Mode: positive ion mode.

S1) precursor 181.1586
55.0546 7 [C4H7+] | 67.0544 4 [C5H7+] | 69.0699 8 [C5H9+] | 71.0492 4 [C4H7O+] | 81.0699 13 [C6H9+] | 83.0855 15 [C6H11+] | 85.0648 6 [C5H9O+] | 93.0699 12 [C7H9+] | 95.0855 15 [C7H11+] | 97.0648 8 [C6H9O+] | 97.1012 14 [C7H13+] | 107.0856 21 [C8H11+] | 109.1013 8 [C8H13+] | 111.0804 8 [C7H11O+] | 121.1012 25 [C9H13+] | 123.0804 9 [C8H11O+] | 123.1168 7 [C9H15+] | 125.0962 8 [C8H13O+] | 135.1168 13 [C10H15+] | 163.1120 7 | 163.1481 67 [C12H19+] | 181.1587 100 [C12H21O+ (precursor)]
Assignment: The ion is C12H21O+. Confidence 1.00. Eluted at 1184 s.

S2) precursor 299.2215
93.0699 29 [C7H9+] | 95.0856 47 [C7H11+] | 107.0856 26 [C8H11+] | 109.1012 47 [C8H13+] | 119.0856 27 [C9H11+] | 121.1012 96 [C9H13+] | 133.1013 25 [C10H13+] | 137.0962 29 [C9H13O+] | 147.1169 33 [C11H15+] | 189.1636 26 [C14H21+] | 199.1483 23 [C15H19+] | 203.1796 86 [C15H23+] | 207.1378 24 | 217.1591 25 [C15H21O+] | 221.1902 91 [C15H25O+] | 235.1694 100 [C15H23O2+] | 239.1432 24 | 249.1484 26 | 249.1848 32 [C16H25O2+] | 263.2010 63 [C17H27O2+] | 267.1955 47 [C16H27O3+] | 281.2114 23 [C17H29O3+]
Assignment: Ion C17H31O4+, likely [M+H]+ of C17H30O4; structure open. Confidence 0.85. Eluted at 1171 s.

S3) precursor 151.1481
67.0544 12 [C5H7+] | 69.0700 4 [C5H9+] | 79.0543 3 | 81.0699 49 [C6H9+] | 83.0857 2 | 89.0598 5 | 91.0542 3 | 93.0699 4 [C7H9+] | 95.0856 100 [C7H11+] | 105.0700 3 | 107.0856 12 [C8H11+] | 109.0649 12 | 109.1013 54 [C8H13+] | 123.0805 4 | 123.1168 5 [C9H15+] | 133.1013 4 | 151.1482 47 [C11H19+ (precursor)]
Assignment: The ion is C11H19+. Confidence 1.00. Eluted at 1182 s.

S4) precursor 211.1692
55.0546 12 [C4H7+] | 69.0700 13 [C5H9+] | 81.0700 22 [C6H9+] | 83.0855 19 [C6H11+] | 95.0856 40 [C7H11+] | 97.1013 14 [C7H13+] | 105.0335 15 | 109.1013 55 [C8H13+] | 121.1013 10 [C9H13+] | 123.0806 20 [C8H11O+] | 123.1168 34 [C9H15+] | 133.1012 18 [C10H13+] | 135.1170 10 [C10H15+] | 137.0961 19 [C9H13O+] | 137.1327 9 [C10H17+] | 151.1118 24 [C10H15O+] | 151.1482 15 [C11H19+] | 165.1639 77 [C12H21+] | 175.1482 20 [C13H19+] | 179.1068 13 | 193.1588 100 [C13H21O+] | 211.1694 56 [C13H23O2+ (precursor)]
Assignment: The ion is C13H23O2+. Confidence 1.00. Eluted at 1179 s.

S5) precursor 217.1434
55.0545 3 [C4H7+] | 67.0543 4 [C5H7+] | 69.0700 14 [C5H9+] | 79.0542 4 [C6H7+] | 81.0699 14 [C6H9+] | 83.0492 4 [C5H7O+] | 93.0699 10 [C7H9+] | 95.0856 5 [C7H11+] | 97.0648 7 [C6H9O+] | 97.1012 13 [C7H13+] | 107.0856 6 [C8H11+] | 111.1168 12 [C8H15+] | 121.1012 60 [C9H13+] | 131.0856 9 [C10H11+] | 139.1118 100 [C9H15O+] | 149.0962 20 [C10H13O+] | 167.1067 6 [C10H15O2+] | 171.1380 9 [C10H19O2+] | 185.1174 4 [C10H17O3+] | 203.1278 8 [C10H19O4+] | 217.1435 64 [C11H21O4+ (precursor)]
Assignment: Neutral formula C11H20O4 ([M+H]+); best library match 10-Methoxy-10-oxodecanoic acid, SMILES COC(=O)CCCCCCCCC(=O)O. (Hydroxy acids and derivatives). Eluted at 1169 s.

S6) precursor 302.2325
81.0700 6 [C6H9+] | 83.0855 7 [C6H11+] | 95.0857 8 [C7H11+] | 109.1010 12 [C8H13+] | 119.0852 5 [C9H11+] | 121.1011 6 [C9H13+] | 149.1326 7 [C11H17+] | 174.1356 15 | 175.1119 6 | 189.1641 14 [C14H21+] | 192.1462 12 | 207.1744 9 [C14H23O+] | 224.1733 12 | 225.1845 25 [C14H25O2+] | 235.1691 29 [C15H23O2+] | 238.1518 8 | 239.1638 7 [C14H23O3+] | 253.1799 100 [C15H25O3+] | 267.1954 13 [C16H27O3+] | 270.1779 6 | 285.2065 12 [C16H29O4+] | 287.0499 6
Assignment: The ion is C16H32NO4+. Confidence 1.00. Eluted at 1169 s.

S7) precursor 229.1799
69.0700 14 [C5H9+] | 81.0699 17 [C6H9+] | 83.0855 19 [C6H11+] | 95.0856 53 [C7H11+] | 97.1012 11 [C7H13+] | 109.1012 30 [C8H13+] | 111.1168 7 [C8H15+] | 119.0856 10 [C9H11+] | 121.1012 11 [C9H13+] | 123.0804 7 [C8H11O+] | 133.1012 11 [C10H13+] | 137.0962 9 | 137.1325 12 [C10H17+] | 141.0911 7 [C8H13O2+] | 151.1482 100 [C11H19+] | 161.1325 48 [C12H17+] | 169.1588 28 [C11H21O+] | 179.1431 24 [C12H19O+] | 197.1537 20 [C12H21O2+] | 201.1272 7 | 211.1120 12 | 215.1644 39
Assignment: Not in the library, but it fragments like FA 12:1;O offset by +14.0157 = +CH2. (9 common, 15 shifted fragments) Likely C13H24O3, observed as [M+H]+. The scaffold is a hypothesis. Eluted at 1170 s.

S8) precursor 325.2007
57.0702 15 [C4H9+] | 95.0856 16 [C7H11+] | 109.1013 24 [C8H13+] | 119.0857 14 [C9H11+] | 123.0804 16 [C8H11O+] | 135.1167 15 [C10H15+] | 139.0754 15 [C8H11O2+] | 145.1012 19 [C11H13+] | 149.0962 13 [C10H13O+] | 149.1329 17 [C11H17+] | 151.1484 14 [C11H19+] | 167.0702 15 [C9H11O3+] | 195.1381 100 [C12H19O2+] | 223.1332 29 [C13H19O3+] | 265.1798 18 [C16H25O3+] | 269.1383 21 [C14H21O5+] | 275.1636 14 [C17H23O3+] | 279.1954 29 [C17H27O3+] | 293.1750 18 [C17H25O4+] | 307.1900 14 [C18H27O4+] | 307.2267 20 | 325.1989 28 [C18H29O5+ (precursor)]
Assignment: The ion is C18H29O5+. Confidence 0.99. Eluted at 1173 s.

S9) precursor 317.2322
69.0700 44 [C5H9+] | 83.0856 30 [C6H11+] | 111.0804 61 [C7H11O+] | 121.1012 18 [C9H13+] | 129.0910 53 [C7H13O2+] | 133.1013 24 [C10H13+] | 143.0704 40 [C7H11O3+] | 143.1065 15 [C8H15O2+] | 147.1169 18 [C11H15+] | 175.0967 37 [C8H15O4+] | 189.1123 39 [C9H17O4+] | 199.1481 15 [C15H19+] | 203.1798 20 [C15H23+] | 217.1590 24 [C15H21O+] | 235.1695 100 [C15H23O2+] | 239.1428 18 | 257.1539 21 | 267.1953 41 [C16H27O3+] | 299.1642 17 | 299.2005 20 | 299.2212 19 [C17H31O4+] | 302.0420 51
Assignment: Ion C17H33O5+, likely [M+H]+ of C17H32O5; structure open. Confidence 0.98. Eluted at 1178 s.

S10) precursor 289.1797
95.0856 19 [C7H11+] | 109.1011 13 [C8H13+] | 115.0389 19 [C5H7O3+] | 121.1012 10 [C9H13+] | 139.1117 10 [C9H15O+] | 145.1012 37 [C11H13+] | 161.1326 25 [C12H17+] | 171.1170 15 [C13H15+] | 179.1428 19 [C12H19O+] | 187.1118 16 [C13H15O+] | 197.1534 12 [C12H21O2+] | 201.1639 12 [C15H21+] | 215.1068 13 [C14H15O2+] | 215.1644 23 | 222.1575 21 | 229.1228 18 [C15H17O2+] | 229.1588 13 [C16H21O+] | 243.1744 49 [C17H23O+] | 254.1835 14 | 257.1171 10 | 271.1695 69 [C18H23O2+] | 289.1797 100 [C18H25O3+ (precursor)]
Assignment: The ion is C18H25O3+. Confidence 0.99. Eluted at 1173 s.

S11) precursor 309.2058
57.0702 17 [C4H9+] | 105.0700 19 [C8H9+] | 109.1013 16 [C8H13+] | 115.0390 65 [C5H7O3+] | 123.0805 21 [C8H11O+] | 133.1013 27 [C10H13+] | 137.0598 27 [C8H9O2+] | 147.1172 15 [C11H15+] | 153.0548 15 [C8H9O3+] | 165.0546 36 [C9H9O3+] | 175.1118 22 [C12H15O+] | 179.1068 36 [C11H15O2+] | 193.1224 100 [C12H17O2+] | 197.0811 17 [C10H13O4+] | 221.1175 60 [C13H17O3+] | 249.1850 40 [C16H25O2+] | 253.1438 40 [C14H21O4+] | 259.1699 19 [C17H23O2+] | 277.1805 30 [C17H25O3+] | 281.2110 79 [C17H29O3+] | 291.1955 28 [C18H27O3+] | 309.2044 33 [C18H29O4+ (precursor)]
Assignment: The ion is C18H29O4+. Confidence 1.00. Eluted at 1175 s.

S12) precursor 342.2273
57.0702 18 [C4H9+] | 107.0490 6 [C7H7O+] | 135.0439 5 [C8H7O2+] | 149.0962 4 | 153.0547 17 [C8H9O3+] | 163.1115 5 [C11H15O+] | 165.0914 4 | 167.0703 34 [C9H11O3+] | 179.1069 5 [C11H15O2+] | 183.0651 8 [C9H11O4+] | 191.1066 4 | 193.0859 6 | 223.1331 11 [C13H19O3+] | 225.1118 7 [C12H17O4+] | 237.1120 10 | 239.1277 6 [C13H19O4+] | 269.1383 55 [C14H21O5+] | 275.1645 4 | 279.1949 11 [C17H27O3+] | 293.1746 7 [C17H25O4+] | 307.1904 4 | 325.2010 100 [C18H29O5+]
Assignment: Ion C18H32NO5+, likely [M+NH4]+ of C18H28O5; structure open. Confidence 0.96. Eluted at 1177 s.

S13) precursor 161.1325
55.0545 2 [C4H7+] | 59.0494 2 | 67.0544 3 [C5H7+] | 69.0699 4 [C5H9+] | 79.0543 4 [C6H7+] | 81.0699 8 [C6H9+] | 87.0442 5 | 91.0543 10 [C7H7+] | 93.0699 11 [C7H9+] | 95.0856 4 [C7H11+] | 101.0597 9 | 105.0699 24 [C8H9+] | 107.0856 2 [C8H11+] | 115.0754 1 | 117.0699 2 [C9H9+] | 119.0856 34 [C9H11+] | 129.0546 8 | 133.0649 8 | 133.1012 25 [C10H13+] | 143.0855 3 | 159.1170 1 | 161.1325 100 [C12H17+ (precursor)]
Assignment: The ion is C12H17+. Confidence 0.99. Eluted at 1183 s.

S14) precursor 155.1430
55.0545 1 [C4H7+] | 57.0702 4 [C4H9+] | 67.0544 9 [C5H7+] | 69.0700 3 [C5H9+] | 71.0492 21 [C4H7O+] | 81.0699 13 [C6H9+] | 83.0856 1 [C6H11+] | 85.0649 2 [C5H9O+] | 85.1012 19 [C6H13+] | 93.0699 2 [C7H9+] | 95.0492 2 | 95.0856 26 [C7H11+] | 97.0648 1 [C6H9O+] | 99.0805 1 [C6H11O+] | 109.0648 2 | 109.1013 19 [C8H13+] | 113.0961 22 [C7H13O+] | 119.0856 2 | 127.1118 1 [C8H15O+] | 137.0962 6 | 137.1327 3 [C10H17+] | 155.1431 100 [C10H19O+ (precursor)]
Assignment: Ion C10H19O+, likely [M+H]+ of C10H18O; structure open. Confidence 0.77. Eluted at 1187 s.

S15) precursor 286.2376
69.0700 3 | 81.0699 3 | 83.0856 3 | 95.0856 7 [C7H11+] | 97.1013 3 | 109.1012 7 [C8H13+] | 121.1012 6 [C9H13+] | 123.1169 2 | 135.1169 6 [C10H15+] | 138.1278 3 | 149.1326 3 | 152.1434 4 | 191.1795 11 [C14H23+] | 195.1382 3 | 208.2061 10 [C14H26N+] | 209.1902 7 [C14H25O+] | 226.2167 4 [C14H28NO+] | 237.1850 2 | 254.1835 5 | 254.2115 100 [C15H28NO2+] | 269.1748 4 | 286.2375 4 [C16H32NO3+ (precursor)]
Assignment: Ion C16H32NO3+, likely [M+H]+ of C16H31NO3; structure open. Confidence 0.98. Eluted at 1187 s.

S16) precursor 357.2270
81.0699 3 | 95.0856 3 | 123.0806 3 | 123.1167 4 | 125.0599 4 | 145.1013 2 | 147.1167 2 | 149.0598 4 [C9H9O2+] | 149.0962 4 | 165.0913 3 | 187.1114 3 | 211.1476 3 | 229.1585 4 | 247.1693 10 [C16H23O2+] | 251.1644 4 | 257.1530 3 | 265.1795 6 [C16H25O3+] | 275.1641 100 [C17H23O3+] | 293.1747 11 [C17H25O4+] | 303.2311 3 | 307.1902 21 [C18H27O4+] | 339.1952 4
Assignment: Ion C19H33O6+, likely [M+H]+ of C19H32O6; structure open. Confidence 0.97. Eluted at 1178 s.

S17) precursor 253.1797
71.0492 8 | 81.0700 11 [C6H9+] | 95.0856 12 [C7H11+] | 105.0699 7 [C8H9+] | 109.0648 11 [C7H9O+] | 109.1013 11 [C8H13+] | 119.0856 14 [C9H11+] | 123.0805 18 [C8H11O+] | 133.1013 14 [C10H13+] | 137.0961 9 [C9H13O+] | 161.1326 22 [C12H17+] | 175.1483 27 [C13H19+] | 179.1066 13 [C11H15O2+] | 179.1432 20 [C12H19O+] | 185.1327 8 | 193.1591 23 [C13H21O+] | 203.1433 20 [C14H19O+] | 221.1180 7 | 221.1538 63 [C14H21O2+] | 225.1851 17 | 235.1694 43 [C15H23O2+] | 253.1800 100 [C15H25O3+ (precursor)]
Assignment: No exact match. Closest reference: Methyl jasmonate, CCC=CCC1C(=O)CCC1CC(=O)OC ([M+H]+ 225.1485), shifted by +28.0313 (+C2H4). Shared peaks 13, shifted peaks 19. So [M+H]+ of C15H24O3. Treat the relationship as a lead only. Eluted at 1185 s.

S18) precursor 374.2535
57.0702 2 | 125.0962 2 | 183.1380 18 [C11H19O2+] | 209.1535 4 [C13H21O2+] | 237.1848 9 [C15H25O2+] | 247.1694 6 [C16H23O2+] | 265.1799 51 [C16H25O3+] | 275.1640 10 [C17H23O3+] | 293.1747 100 [C17H25O4+] | 307.1901 7 [C18H27O4+] | 311.1855 3 | 325.2013 5 [C18H29O5+]
Assignment: Ion C19H36NO6+, likely [M+NH4]+ of C19H32O6; structure open. Confidence 0.99. Eluted at 1188 s.
Candidates for C19H32O6 [M+NH4]+, with the chance of each: CCCCCCCCCCC(C(=O)OC)C1(C(=O)OC)CCC(=O)O1: 0.11; dimethyl 6,12-dioxoheptadecanedioate, COC(=O)CCCCC(=O)CCCCCC(=O)CCCCC(=O)OC: 0.07; none of these: 0.82

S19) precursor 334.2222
69.0700 20 [C5H9+] | 83.0856 24 [C6H11+] | 97.0647 12 [C6H9O+] | 111.0805 58 [C7H11O+] | 125.0596 13 [C7H9O2+] | 125.0963 14 [C8H13O+] | 129.0910 93 [C7H13O2+] | 143.0704 71 [C7H11O3+] | 143.1068 46 [C8H15O2+] | 157.0862 16 [C8H13O3+] | 157.1225 29 [C9H17O2+] | 161.0810 23 [C7H13O4+] | 165.0545 64 [C9H9O3+] | 166.0580 64 | 175.0966 100 [C8H15O4+] | 189.1122 69 [C9H17O4+] | 218.8738 9 | 235.1693 16 [C15H23O2+] | 267.1943 9 | 299.2218 10 | 303.1803 12 [C15H27O6+] | 317.1753 14
Assignment: Ion C16H32NO6+, likely [M+NH4]+ of C16H28O6; structure open. Confidence 0.96. Eluted at 1180 s.

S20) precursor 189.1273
69.0336 1 | 69.0700 2 | 83.0855 2 [C6H11+] | 105.0700 1 | 111.0805 4 [C7H11O+] | 119.0856 2 | 129.0910 1 | 133.1013 2 [C10H13+] | 143.0704 5 | 143.0856 2 [C11H11+] | 145.1013 7 [C11H13+] | 147.0806 3 [C10H11O+] | 147.1169 3 [C11H15+] | 156.0934 13 [C12H12+•] | 157.0861 2 | 159.1169 11 [C12H15+] | 161.0959 1 | 161.1324 2 [C12H17+] | 171.1168 49 [C13H15+] | 174.1040 2 | 175.0967 2 | 189.1274 100 [C13H17O+ (precursor)]
Assignment: The ion is C13H17O+. Confidence 1.00. Eluted at 1171 s.

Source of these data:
Source given for the study: environmental samples
Preparation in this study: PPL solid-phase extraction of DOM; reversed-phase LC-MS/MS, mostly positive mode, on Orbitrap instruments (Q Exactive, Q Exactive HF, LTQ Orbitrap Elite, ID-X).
Extract: PPL solid-phase extraction
Method: laboratory 24
Material: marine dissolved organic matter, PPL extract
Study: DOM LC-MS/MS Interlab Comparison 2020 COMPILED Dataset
